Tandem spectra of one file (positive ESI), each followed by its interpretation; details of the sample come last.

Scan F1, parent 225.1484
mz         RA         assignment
95.049     511        C6H7O+ (C7H14O2 lost)
99.044     753        C5H7O2+ (C8H14O lost)
119.085    464        C9H11+ (C4H10O3 lost)
121.101    674        C9H13+ (C4H8O3 lost)
123.080    784        C8H11O+ (C5H10O2 lost)
139.075    411        C8H11O2+ (C5H10O lost)
149.096    695        C10H13O+ (C3H8O2 lost)
161.132    412        C12H17+ (CH2O2 + H2O lost)
207.137    999        C13H19O2+ (H2O lost)
225.146    435        precursor
Which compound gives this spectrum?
Composition C13H21O3+; not identified further. Retention 159 s.

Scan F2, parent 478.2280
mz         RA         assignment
69.034     268        C4H5O+
85.028     330        C4H5O2+
87.044     324        C4H7O2+
97.028     314        C5H5O2+
107.049    999        C7H7O+
115.039    636        C5H7O3+
133.049    404        C5H9O4+
149.059    368        C9H9O2+
149.096    505        C10H13O+
205.047    289
Annotation?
[M+NH4]+ of C21H32O11; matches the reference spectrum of CC(CCc1ccc(O)cc1)OC1OC(COC2OCC(O)(CO)C2O)C(O)C(O)C1O. Isomers are not excluded. (Lipids and lipid-like molecules > Fatty Acyls). Retention 150 s.

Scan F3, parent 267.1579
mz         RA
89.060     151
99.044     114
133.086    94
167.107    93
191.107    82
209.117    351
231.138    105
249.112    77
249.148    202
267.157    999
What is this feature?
No confident match or formula. Retention 155 s.

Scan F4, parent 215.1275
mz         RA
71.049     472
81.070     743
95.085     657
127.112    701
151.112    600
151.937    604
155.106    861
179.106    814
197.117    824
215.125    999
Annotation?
Not annotated. Retention 152 s.

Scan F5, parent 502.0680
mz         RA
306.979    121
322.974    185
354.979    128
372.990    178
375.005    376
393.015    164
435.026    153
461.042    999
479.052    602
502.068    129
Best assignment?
No confident match or formula. Retention 154 s.

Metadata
Source given for the study: built environment
Mass spectrometer: Q Exactive
This injection: extract: 50% ethanol; setting: office building; surface location: floor_addIfOfficeOrLab; method: C18 positive ESI Q Exactive Plus; material: linoleum surface swab
Project: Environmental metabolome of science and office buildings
